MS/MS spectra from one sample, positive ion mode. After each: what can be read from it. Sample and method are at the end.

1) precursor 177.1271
177.1270 [999][precursor] 159.1166 [499][C12H15+ (H2O lost)]
93.0698 [452][C7H9+ (C5H8O lost)] 81.0698 [342][C6H9+ (C6H8O lost)]
133.1010 [331][C10H13+ (C2H4O lost)] 131.0854 [318][C10H11+ (C2H6O lost)]
117.0697 [307][C9H9+ (C3H8O lost)] 91.0541 [299][C7H7+ (C5H10O lost)]
79.0542 [266][C6H7+ (C6H10O lost)] 67.0543 [216][C5H7+]
149.1323 [198][C11H17+ (CO lost)] 105.0698 [179][C8H9+ (C4H8O lost)]
107.0854 [170][C8H11+ (C4H6O lost)] 121.1010 [112][C9H13+ (C3H4O lost)]
Call: The ion is C12H17O+. Retention 160 s.

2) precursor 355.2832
81.0698 [999][C6H9+] 95.0854 [947][C7H11+]
67.0543 [734][C5H7+] 107.0854 [487][C8H11+]
109.1011 [481][C8H13+] 263.2367 [480][C18H31O+ (C3H8O3 lost)]
93.0698 [474][C7H9+] 119.0854 [451][C9H11+]
245.2262 [432][C18H29+] 105.0698 [424][C8H9+]
133.1010 [402][C10H13+] 121.1010 [371][C9H13+]
145.1010 [356][C11H13+] 147.1167 [347][C11H15+]
Call: The ion is C21H39O4+. Retention 172 s.

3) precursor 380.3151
72.0807 [999][C4H10N+] 118.0862 [565][C5H12NO2+]
67.0543 [111][C5H7+] 81.0698 [105][C6H9+]
55.0545 [86][C4H7+] 334.3095 [82][C22H40NO+ (CH2O2 lost)]
380.3194 [66][precursor] 95.0854 [63][C7H11+]
69.0699 [55][C5H9+] 88.0391 [53][C3H6NO2+]
90.0550 [49][C3H8NO2+] 109.1012 [36]
79.0541 [36]
Call: Likely formula C23H41NO3 ([M+H]+, ion C23H42NO3+). Class: Carboxylic acids and derivatives. Retention 193 s.

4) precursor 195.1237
70.0652 [999][C4H8N+] 195.1241 [502][precursor]
136.0867 [376][C7H10N3+ (C2H5NO lost)] 125.0710 [374][C6H9N2O+ (C3H6N2 lost)]
136.0476 [367] 98.0601 [311][C5H8NO+ (C4H7N3 lost)]
111.0914 [308][C6H11N2+ (C3H4N2O lost)] 112.0869 [260][C5H10N3+ (C4H5NO lost)]
149.0819 [258][C7H9N4+ (C2H6O lost)] 110.0713 [245][C5H8N3+ (C4H7NO lost)]
81.0445 [241][C4H5N2+] 109.0759 [231][C6H9N2+ (C3H6N2O lost)]
123.0666 [228][C5H7N4+ (C4H8O lost)] 95.0604 [224][C5H7N2+]
Call: The ion is C9H15N4O+. This ion alone may not settle the call. Retention 329 s.

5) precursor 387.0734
113.0596 [999][C6H9O2+] 387.0735 [194][precursor]
69.0335 [155][C4H5O+] 273.0415 [150][C11H13O6S+]
116.9634 [44][C3HO3S+] 229.0161 [36]
70.9579 [33]
Call: Level 4: C16H18O9S | [M+H]+. Retention 387 s.

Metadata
Source: Mus musculus
Instrument: Q Exactive
Study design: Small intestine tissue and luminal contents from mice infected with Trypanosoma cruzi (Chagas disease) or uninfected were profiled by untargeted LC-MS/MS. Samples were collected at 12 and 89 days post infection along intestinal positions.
Health: healthy
Time: 12 days post infection
Material: small intestine tissue
Method: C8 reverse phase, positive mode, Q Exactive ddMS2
Distance from anus: 35 cm
Treatment: uninfected control
Setting: jejunum
Data set: Mice GIMap Small-Intestine Positive
MassIVE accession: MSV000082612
